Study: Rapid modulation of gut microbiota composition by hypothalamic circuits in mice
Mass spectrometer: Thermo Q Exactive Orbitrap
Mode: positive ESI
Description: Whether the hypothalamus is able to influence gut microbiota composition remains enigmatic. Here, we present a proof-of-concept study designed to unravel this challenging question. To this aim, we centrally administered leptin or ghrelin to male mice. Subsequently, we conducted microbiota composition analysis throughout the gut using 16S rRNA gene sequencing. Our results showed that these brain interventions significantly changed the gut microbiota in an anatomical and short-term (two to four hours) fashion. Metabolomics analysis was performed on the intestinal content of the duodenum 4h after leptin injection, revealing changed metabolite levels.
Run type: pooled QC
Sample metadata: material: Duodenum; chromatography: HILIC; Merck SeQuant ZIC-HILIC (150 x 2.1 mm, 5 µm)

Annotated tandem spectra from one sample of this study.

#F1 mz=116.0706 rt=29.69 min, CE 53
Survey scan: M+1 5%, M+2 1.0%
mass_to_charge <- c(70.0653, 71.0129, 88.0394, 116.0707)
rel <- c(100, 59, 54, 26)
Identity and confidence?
Likely formula C5H9NO2 ([M+H]+, ion C5H10NO2+). Confidence 0.97.
Peak assignments: 70.0653 = C4H8N+ (loss of CH2O2); 71.0129 = C3H3O2+ (loss of C2H7N); 88.0394 = C3H6NO2+ (loss of C2H4); 116.0707 = C5H10NO2+ (precursor)

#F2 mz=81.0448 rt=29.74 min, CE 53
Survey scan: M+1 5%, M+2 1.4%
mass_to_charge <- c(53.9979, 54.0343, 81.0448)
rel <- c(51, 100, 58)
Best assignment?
Likely formula C4H4N2 ([M+H]+, ion C4H5N2+). Confidence 0.90.
Peak assignments: 54.0343 = C3H4N+ (loss of HCN); 81.0448 = C4H5N2+ (precursor)
Possible structures for C4H4N2 [M+H]+ (probability): Pyrimidine, c1cncnc1: 0.30; Pyrazine, c1cnccn1: 0.17; Succinonitrile, N#CCCC#N: 0.09; Pyridazine, c1ccnnc1: 0.08; cyclobut-3-ene-1,2-diimine, N=c1ccc1=N: 0.06; other: 0.30

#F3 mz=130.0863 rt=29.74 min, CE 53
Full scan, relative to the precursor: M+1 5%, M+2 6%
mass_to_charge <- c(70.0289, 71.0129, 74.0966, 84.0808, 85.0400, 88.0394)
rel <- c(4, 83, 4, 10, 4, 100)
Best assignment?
Likely formula C6H11NO2 ([M+H]+, ion C6H12NO2+). Confidence 0.95.
Peak assignments: 70.0289 = C3H4NO+ (loss of C3H8O); 71.0129 = C3H3O2+ (loss of C3H9N); 74.0966 = C4H12N+ (loss of C2O2); 84.0808 = C5H10N+ (loss of CH2O2); 88.0394 = C3H6NO2+ (loss of C3H6)
Possible structures for C6H11NO2 [M+H]+ (probability): CC(C)NC(=O)C=CO (in silico): 0.09; 3-propoxyprop-2-enamide, CCCOC=CC(N)=O: 0.03; 3-hydroxy-N-propylprop-2-enamide, CCCNC(=O)C=CO: 0.03; other: 0.85

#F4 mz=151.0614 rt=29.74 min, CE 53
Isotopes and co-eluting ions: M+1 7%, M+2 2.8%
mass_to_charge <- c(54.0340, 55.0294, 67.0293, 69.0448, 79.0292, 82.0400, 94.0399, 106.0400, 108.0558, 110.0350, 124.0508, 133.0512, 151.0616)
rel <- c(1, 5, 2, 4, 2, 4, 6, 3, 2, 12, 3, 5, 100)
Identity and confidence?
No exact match. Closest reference: Hypoxanthine, O=c1[nH]cnc2[nH]cnc12 ([M+H]+ 137.0458), shifted by +14.0157 (+CH2). (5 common, 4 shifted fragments) So [M+H]+ of C6H6N4O. Probably one more CH2 (methylated form or homolog); the site is not known. The formula is firmer than the structure.
Peak assignments: 54.0340 = C3H4N+ (loss of C3H3N3O); 55.0294 = C2H3N2+ (loss of C4H4N2O); 67.0293 = C3H3N2+ (loss of C3H4N2O); 69.0448 = C3H5N2+ (loss of C3H2N2O); 79.0292 = C4H3N2+ (loss of C2H4N2O); 82.0400 = C3H4N3+ (loss of C3H3NO); 94.0399 = C4H4N3+ (loss of C2H3NO); 106.0400 = C5H4N3+ (loss of CH3NO); 108.0558 = C5H6N3+ (loss of HNCO); 110.0350 = C4H4N3O+ (loss of C2H3N); 124.0508 = C5H6N3O+ (loss of HCN); 133.0512 = C6H5N4+ (loss of H2O); 151.0616 = C6H7N4O+ (precursor)

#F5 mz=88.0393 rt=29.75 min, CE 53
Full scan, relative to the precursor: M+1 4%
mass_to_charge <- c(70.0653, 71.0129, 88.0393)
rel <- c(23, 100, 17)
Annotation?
Composition C3H6NO2+; not identified further. Confidence 1.00.
Peak assignments: 71.0129 = C3H3O2+ (loss of NH3); 88.0393 = C3H6NO2+ (precursor)

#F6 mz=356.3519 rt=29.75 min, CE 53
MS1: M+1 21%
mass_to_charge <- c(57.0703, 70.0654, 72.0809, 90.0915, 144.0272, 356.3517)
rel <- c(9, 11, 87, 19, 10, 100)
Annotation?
Likely formula C22H45NO2 ([M+H]+, ion C22H46NO2+). Class: Fatty Acyls. Confidence 0.91.
Peak assignments: 57.0703 = C4H9+; 70.0654 = C4H8N+; 72.0809 = C4H10N+; 90.0915 = C4H12NO+; 356.3517 = C22H46NO2+ (precursor)

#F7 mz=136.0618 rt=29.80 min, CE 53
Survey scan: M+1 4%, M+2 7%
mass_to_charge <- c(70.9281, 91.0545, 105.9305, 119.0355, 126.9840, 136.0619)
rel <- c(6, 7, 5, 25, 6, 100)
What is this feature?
Composition C5H6N5+; not identified further. Confidence 0.92.
Peak assignments: 119.0355 = C5H3N4+ (loss of NH3); 136.0619 = C5H6N5+ (precursor)

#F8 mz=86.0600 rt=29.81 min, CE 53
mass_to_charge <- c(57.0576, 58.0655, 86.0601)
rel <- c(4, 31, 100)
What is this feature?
Composition C4H8NO+; not identified further. Confidence 0.99.
Peak assignments: 58.0655 = C3H8N+ (loss of CO); 86.0601 = C4H8NO+ (precursor)
